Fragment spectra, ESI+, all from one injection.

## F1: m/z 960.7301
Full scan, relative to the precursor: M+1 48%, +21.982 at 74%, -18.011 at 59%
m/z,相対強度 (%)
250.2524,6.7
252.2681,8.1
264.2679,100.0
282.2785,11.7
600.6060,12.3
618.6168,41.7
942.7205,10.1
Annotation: Likely formula C53H101NO13 ([M+H]+, ion C53H102NO13+). Class: Sphingolipids. Elutes at 792 s. CE 25.
Assigned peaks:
- 250.2524: C17H32N+
- 252.2681: C17H34N+
- 264.2679: C18H34N+
- 282.2785: C18H36NO+
- 618.6168: C41H80NO2+

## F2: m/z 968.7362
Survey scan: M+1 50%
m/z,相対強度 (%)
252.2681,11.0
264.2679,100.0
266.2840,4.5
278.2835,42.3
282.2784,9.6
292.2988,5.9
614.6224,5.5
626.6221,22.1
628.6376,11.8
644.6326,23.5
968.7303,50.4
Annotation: Unknown. Elutes at 792 s. CE 25.

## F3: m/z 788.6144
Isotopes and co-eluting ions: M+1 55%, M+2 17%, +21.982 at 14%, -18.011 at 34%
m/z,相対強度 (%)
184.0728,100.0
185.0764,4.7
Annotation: Likely formula C44H86NO8P ([M+H]+, ion C44H87NO8P+). Class: Glycerophospholipids. Elutes at 792 s. CE 25.
Assigned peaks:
- 184.0728: C5H15NO4P+

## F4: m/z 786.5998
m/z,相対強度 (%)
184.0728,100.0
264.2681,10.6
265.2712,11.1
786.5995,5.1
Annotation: The ion is C44H85NO8P+. Class: Glycerophospholipids. Elutes at 792 s. CE 25.
Assigned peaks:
- 184.0728: C5H15NO4P+
- 264.2681: C18H34N+
- 786.5995: C44H85NO8P+ (precursor)

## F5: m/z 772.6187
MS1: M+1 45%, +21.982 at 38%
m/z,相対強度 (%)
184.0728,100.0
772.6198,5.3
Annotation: [M+H]+ of PC O-36:2, C44H86NO7P. Elutes at 792 s. CE 25.
Assigned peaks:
- 184.0728: C5H15NO4P+
- 772.6198: C44H87NO7P+ (precursor)

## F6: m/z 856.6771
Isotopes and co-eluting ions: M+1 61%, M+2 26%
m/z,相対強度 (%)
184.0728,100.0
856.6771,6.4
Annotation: Likely formula C49H94NO8P ([M+H]+, ion C49H95NO8P+). Class: Glycerophospholipids. Elutes at 793 s. CE 25.
Assigned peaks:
- 184.0728: C5H15NO4P+
- 856.6771: C49H95NO8P+ (precursor)

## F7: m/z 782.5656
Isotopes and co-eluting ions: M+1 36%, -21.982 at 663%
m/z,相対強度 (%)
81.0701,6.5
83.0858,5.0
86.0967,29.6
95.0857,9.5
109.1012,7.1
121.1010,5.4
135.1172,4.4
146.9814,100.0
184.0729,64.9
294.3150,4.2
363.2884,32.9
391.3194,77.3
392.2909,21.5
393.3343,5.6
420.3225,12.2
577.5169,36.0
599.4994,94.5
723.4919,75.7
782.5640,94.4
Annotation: Tentative composition C42H82NNaO8P+. Elutes at 794 s. CE 25.
Assigned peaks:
- 81.0701: C6H9+
- 83.0858: C6H11+
- 86.0967: C5H12N+
- 95.0857: C7H11+
- 109.1012: C8H13+
- 121.1010: C9H13+
- 135.1172: C10H15+
- 146.9814: C2H5NaO4P+
- 294.3150: C20H40N+
- 363.2884: C23H39O3+
- 391.3194: C23H44NaO3+
- 393.3343: C23H46NaO3+
- 577.5169: C35H70NaO4+
- 599.4994: C37H68NaO4+
- 723.4919: C39H73NaO8P+ (loss of C3H9N)
- 782.5640: C42H82NNaO8P+ (precursor)

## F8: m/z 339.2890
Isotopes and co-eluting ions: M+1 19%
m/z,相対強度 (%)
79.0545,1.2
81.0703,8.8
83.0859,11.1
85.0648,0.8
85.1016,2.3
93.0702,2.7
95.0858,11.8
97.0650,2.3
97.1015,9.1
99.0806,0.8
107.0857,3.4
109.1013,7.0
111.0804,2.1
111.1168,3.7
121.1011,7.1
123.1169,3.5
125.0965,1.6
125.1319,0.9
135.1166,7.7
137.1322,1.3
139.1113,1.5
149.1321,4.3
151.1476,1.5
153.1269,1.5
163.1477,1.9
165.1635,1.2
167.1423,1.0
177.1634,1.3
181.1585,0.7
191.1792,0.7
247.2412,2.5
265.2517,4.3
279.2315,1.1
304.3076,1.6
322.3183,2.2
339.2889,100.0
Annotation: Likely formula C21H40O4 ([M+H-H2O]+, ion C21H39O3+). Class: Glycerolipids. Elutes at 794 s. CE 25.
Assigned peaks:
- 79.0545: C6H7+
- 81.0703: C6H9+
- 83.0859: C6H11+
- 85.0648: C5H9O+
- 85.1016: C6H13+
- 93.0702: C7H9+
- 95.0858: C7H11+
- 97.0650: C6H9O+
- 97.1015: C7H13+
- 99.0806: C6H11O+
- 107.0857: C8H11+
- 109.1013: C8H13+
- 111.0804: C7H11O+
- 111.1168: C8H15+
- 121.1011: C9H13+
- 123.1169: C9H15+
- 125.0965: C8H13O+
- 125.1319: C9H17+
- 135.1166: C10H15+
- 137.1322: C10H17+
- 139.1113: C9H15O+
- 149.1321: C11H17+
- 151.1476: C11H19+
- 153.1269: C10H17O+
- 163.1477: C12H19+
- 165.1635: C12H21+
- 167.1423: C11H19O+
- 177.1634: C13H21+
- 181.1585: C12H21O+
- 191.1792: C14H23+
- 247.2412: C18H31+ (loss of C3H8O3)
- 265.2517: C18H33O+ (loss of C3H6O2)
- 279.2315: C18H31O2+ (loss of C3H8O)
- 339.2889: C21H39O3+ (precursor)

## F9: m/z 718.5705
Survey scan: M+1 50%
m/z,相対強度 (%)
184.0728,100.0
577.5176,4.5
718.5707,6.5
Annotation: Level 3: PC O-32:1 | C40H80NO7P | [M+H]+. Elutes at 794 s. CE 25.
Assigned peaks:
- 184.0728: C5H15NO4P+
- 577.5176: C37H69O4+
- 718.5707: C40H81NO7P+ (precursor)

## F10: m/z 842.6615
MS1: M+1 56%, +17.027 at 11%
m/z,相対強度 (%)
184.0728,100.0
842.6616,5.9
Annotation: Likely formula C48H92NO8P ([M+H]+, ion C48H93NO8P+). Class: Glycerophospholipids. Elutes at 794 s. CE 25.
Assigned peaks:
- 184.0728: C5H15NO4P+
- 842.6616: C48H93NO8P+ (precursor)

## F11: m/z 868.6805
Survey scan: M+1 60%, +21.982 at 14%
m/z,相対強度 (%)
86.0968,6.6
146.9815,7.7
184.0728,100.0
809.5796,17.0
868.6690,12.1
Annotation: Likely formula C50H94NO8P ([M+H]+, ion C50H95NO8P+). Class: Glycerophospholipids. Elutes at 795 s. CE 25.
Assigned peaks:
- 86.0968: C5H12N+
- 184.0728: C5H15NO4P+
- 868.6690: C50H95NO8P+ (precursor)

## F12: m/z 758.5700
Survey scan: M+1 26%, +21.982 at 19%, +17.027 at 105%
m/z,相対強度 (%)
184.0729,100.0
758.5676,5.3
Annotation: Level 3: PC 34:2 | C42H80NO8P | [M+H]+. Only the total of carbons and double bonds is known. Elutes at 795 s. CE 25.
Assigned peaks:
- 184.0729: C5H15NO4P+
- 758.5676: C42H81NO8P+ (precursor)

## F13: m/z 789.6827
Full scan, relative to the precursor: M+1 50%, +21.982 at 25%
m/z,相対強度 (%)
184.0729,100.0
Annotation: Likely formula C45H93N2O6P ([M+H]+, ion C45H94N2O6P+). Class: Sphingolipids. Elutes at 796 s. CE 25.
Assigned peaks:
- 184.0729: C5H15NO4P+

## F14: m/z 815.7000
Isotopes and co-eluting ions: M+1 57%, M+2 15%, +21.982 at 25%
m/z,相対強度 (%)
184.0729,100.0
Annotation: [M+H]+ of SM 42:1;O2, C47H95N2O6P. Elutes at 796 s. CE 25.
Assigned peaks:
- 184.0729: C5H15NO4P+

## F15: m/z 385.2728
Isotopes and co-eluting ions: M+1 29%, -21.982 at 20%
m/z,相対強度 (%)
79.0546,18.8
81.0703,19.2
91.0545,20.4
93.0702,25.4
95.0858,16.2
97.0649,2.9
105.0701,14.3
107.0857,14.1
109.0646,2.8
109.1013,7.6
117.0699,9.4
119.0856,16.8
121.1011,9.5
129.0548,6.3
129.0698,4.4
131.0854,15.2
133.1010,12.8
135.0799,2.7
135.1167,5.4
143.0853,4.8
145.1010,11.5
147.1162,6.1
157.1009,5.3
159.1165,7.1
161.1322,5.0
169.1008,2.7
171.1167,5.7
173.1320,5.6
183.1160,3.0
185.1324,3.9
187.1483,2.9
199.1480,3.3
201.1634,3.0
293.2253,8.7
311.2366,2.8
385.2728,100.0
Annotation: The ion is C25H37O3+. Possibly formed in the source. Elutes at 796 s. CE 25.
Assigned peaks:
- 79.0546: C6H7+
- 81.0703: C6H9+
- 91.0545: C7H7+
- 93.0702: C7H9+
- 95.0858: C7H11+
- 97.0649: C6H9O+
- 105.0701: C8H9+
- 107.0857: C8H11+
- 109.0646: C7H9O+
- 109.1013: C8H13+
- 117.0699: C9H9+
- 119.0856: C9H11+
- 121.1011: C9H13+
- 129.0548: C6H9O3+
- 129.0698: C10H9+
- 131.0854: C10H11+
- 133.1010: C10H13+
- 135.0799: C9H11O+
- 135.1167: C10H15+
- 143.0853: C11H11+
- 145.1010: C11H13+
- 147.1162: C11H15+
- 157.1009: C12H13+
- 159.1165: C12H15+
- 161.1322: C12H17+
- 169.1008: C13H13+
- 171.1167: C13H15+
- 173.1320: C13H17+
- 183.1160: C14H15+
- 185.1324: C14H17+
- 187.1483: C14H19+
- 199.1480: C15H19+
- 201.1634: C15H21+
- 311.2366: C22H31O+ (loss of C3H6O2)
- 385.2728: C25H37O3+ (precursor)

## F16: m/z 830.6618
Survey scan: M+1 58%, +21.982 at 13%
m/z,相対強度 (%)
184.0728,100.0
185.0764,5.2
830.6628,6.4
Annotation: Fragments are those of a phosphatidylcholine. Mass fits PC 39:1, C47H92NO8P, as [M+H]+. Sum composition; the individual chains are not resolved. Elutes at 797 s. CE 25.
Assigned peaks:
- 184.0728: C5H15NO4P+
- 830.6628: C47H93NO8P+ (precursor)

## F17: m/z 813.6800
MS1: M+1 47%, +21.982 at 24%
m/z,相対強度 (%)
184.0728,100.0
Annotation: Level 3: SM 42:2;O2 | C47H93N2O6P | [M+H]+. Elutes at 797 s. CE 25.
Assigned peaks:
- 184.0728: C5H15NO4P+

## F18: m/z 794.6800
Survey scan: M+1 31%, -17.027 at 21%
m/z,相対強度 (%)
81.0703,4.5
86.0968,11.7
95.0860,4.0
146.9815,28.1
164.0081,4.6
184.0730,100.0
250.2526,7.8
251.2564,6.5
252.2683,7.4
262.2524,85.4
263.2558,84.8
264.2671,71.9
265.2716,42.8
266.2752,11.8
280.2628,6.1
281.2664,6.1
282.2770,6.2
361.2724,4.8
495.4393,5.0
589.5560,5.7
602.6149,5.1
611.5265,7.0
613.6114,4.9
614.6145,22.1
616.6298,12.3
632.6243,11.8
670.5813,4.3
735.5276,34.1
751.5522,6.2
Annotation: Unknown. Elutes at 797 s. CE 25.

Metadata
Sample origin: Homo sapiens
Instrument: ABI Sciex 6600 TripleTOF
Run details: strain: PLC/PRF/5 (PLC) hepatocellular carcinoma cell line; material: Cultured cells; genotype: circLARP2 knockout; chromatography: HILIC; ACQUITY UPLC BEH Amide (100 x 2.1mm,1.7um)
Data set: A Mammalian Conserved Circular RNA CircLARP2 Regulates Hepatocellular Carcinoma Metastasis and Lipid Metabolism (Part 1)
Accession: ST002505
